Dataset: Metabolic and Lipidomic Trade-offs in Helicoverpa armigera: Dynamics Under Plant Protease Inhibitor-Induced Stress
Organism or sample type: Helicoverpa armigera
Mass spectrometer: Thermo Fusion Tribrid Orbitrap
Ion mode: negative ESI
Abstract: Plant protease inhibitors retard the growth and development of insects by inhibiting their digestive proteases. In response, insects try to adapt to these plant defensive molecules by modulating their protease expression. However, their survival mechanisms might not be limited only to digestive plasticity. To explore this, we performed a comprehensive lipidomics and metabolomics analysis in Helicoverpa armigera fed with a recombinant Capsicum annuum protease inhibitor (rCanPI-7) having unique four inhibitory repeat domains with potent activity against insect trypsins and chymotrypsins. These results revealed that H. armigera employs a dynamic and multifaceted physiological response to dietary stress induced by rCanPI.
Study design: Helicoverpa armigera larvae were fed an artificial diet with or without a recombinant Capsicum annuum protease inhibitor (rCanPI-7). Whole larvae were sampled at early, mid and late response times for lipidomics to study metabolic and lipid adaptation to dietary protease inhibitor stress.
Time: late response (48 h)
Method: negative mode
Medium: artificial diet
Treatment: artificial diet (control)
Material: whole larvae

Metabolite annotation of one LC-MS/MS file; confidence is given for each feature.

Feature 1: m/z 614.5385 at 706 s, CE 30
258.2437 4 C15H32NO2-
281.2849 2
550.5192 3
568.5311 100 C35H70NO4-
Annotation: The ion is C36H72NO6-. Class: Sphingolipids. (p = 1.00)

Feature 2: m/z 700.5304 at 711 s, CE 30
253.2173 100 C16H29O2-
255.2328 5 C16H31O2-
279.2327 3
281.2485 14 C18H33O2-
446.3037 3
464.3143 7 C23H47NO6P-
700.5269 3 C39H75NO7P- precursor
Annotation: Ion C39H75NO7P-, likely [M-H]- of C39H76NO7P; structure open. (p = 0.99)

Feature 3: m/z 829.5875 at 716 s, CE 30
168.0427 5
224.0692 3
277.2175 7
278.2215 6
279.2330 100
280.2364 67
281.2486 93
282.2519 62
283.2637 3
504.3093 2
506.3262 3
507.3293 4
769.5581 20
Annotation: Unassigned.

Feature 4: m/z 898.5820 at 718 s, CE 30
112.9854 100 C2H2NaO4-
279.2333 4 C18H31O2-
281.2491 3
Annotation: The ion is C46H86NNaO12P-. Another ion of the same compound would help confirm this. (p = 0.91)

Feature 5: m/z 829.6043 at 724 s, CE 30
168.0429 6
277.2173 7 C18H29O2-
278.2214 5
279.2330 100 C18H31O2-
280.2365 58
281.2487 89 C18H33O2-
282.2519 59
283.2641 4 C18H35O2-
506.3276 3
507.3297 4
544.3334 3
617.0148 3
768.5590 3
769.5579 17
Annotation: The ion is C43H87N2NaO9P-. Another ion of the same compound would help confirm this. (p = 0.90)

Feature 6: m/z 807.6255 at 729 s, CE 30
78.9589 8 O3P-
83.0661 4
83.0688 3
122.9851 2
168.0430 47 C4H11NO4P-
255.2334 8 C16H31O2-
256.2359 10
257.2383 3
281.2487 17 C18H33O2-
282.2521 20
283.2548 13
284.2587 2
747.6030 100 C41H84N2O7P-
757.5892 4 C42H82N2O7P-
Annotation: [M+HCOO]- of SM 37:0;O3, C42H87N2O7P. (p = 0.92)

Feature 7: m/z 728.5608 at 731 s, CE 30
279.2330 100 C18H31O2-
280.2362 4
448.3198 4 C23H47NO5P-
466.3303 9 C23H49NO6P-
728.5602 4 C41H79NO7P- precursor
Annotation: PE O-36:2, C41H80NO7P, [M-H]- (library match).

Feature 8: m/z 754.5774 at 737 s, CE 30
277.2173 100 C18H29O2-
278.2209 3
279.2333 23 C18H31O2-
305.2479 3
476.3522 4
494.3614 10 C25H53NO6P-
754.5759 5 C43H81NO7P- precursor
Annotation: Ion C43H81NO7P-, likely [M-H]- of C43H82NO7P; structure open. (p = 0.97)

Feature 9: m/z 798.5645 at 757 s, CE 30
253.2172 6 C16H29O2-
281.2486 100 C18H33O2-
282.2521 2
337.3117 4
448.3203 3
466.3305 7 C23H49NO6P-
730.5763 11
Annotation: The ion is C42H82NNaO9P-. Class: Glycerophospholipids. Another ion of the same compound would help confirm this. (p = 0.96)

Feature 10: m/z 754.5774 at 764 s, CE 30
279.2329 100 C18H31O2-
474.3351 4
492.3461 8 C25H51NO6P-
754.5763 3 C43H81NO7P- precursor
Annotation: [M-H]- of PE O-38:3, C43H82NO7P. (p = 0.92)

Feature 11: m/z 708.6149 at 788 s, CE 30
255.0929 3
264.0642 3
266.2483 5 C17H32NO-
296.2594 4
337.3483 7 C23H45O-
382.3686 8 C24H48NO2-
408.3842 7 C26H50NO2-
461.2249 3
614.5886 3
662.6091 100 C42H80NO4-
Annotation: The ion is C43H82NO6-. (p = 0.99)

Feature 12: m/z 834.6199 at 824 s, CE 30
148.8102 6
148.8160 6
148.8218 9
148.8276 9
148.8340 20
148.8401 8
148.8458 5
148.8517 6
255.2327 17 C16H31O2-
281.2488 25 C18H33O2-
282.2529 21
283.2647 100 C18H35O2-
284.2673 8
774.5962 6
Annotation: Head-group and chain ions give phosphatidylcholine: PC 18:0_18:0, C44H88NO8P, [M+HCOO]-. The spectrum gives chain length, not branching or attachment site.

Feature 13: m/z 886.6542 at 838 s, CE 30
76.1059 5
96.1186 5
105.9315 7
106.0328 5
111.9739 6
279.2329 100 C18H31O2-
281.2497 17 C18H33O2-
339.3266 37 C22H43O2-
475.9879 5
506.7841 6
564.3997 6 C29H59NO7P-
752.1714 6
764.7971 6
777.2790 5
Annotation: Ion C49H93NO10P-, likely [M+HCOO]- of C48H92NO8P; structure open. Class: Glycerophospholipids. (p = 0.90)

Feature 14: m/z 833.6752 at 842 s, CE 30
145.0843 6
168.0429 23 C4H11NO4P-
281.2487 45 C18H33O2-
282.2520 25
283.2646 21 C18H35O2-
284.2681 23
405.4599 7
773.6538 100 C44H90N2O6P-
Annotation: [M+HCOO]- of SM 40:0;O2, C45H93N2O6P. (p = 0.93)
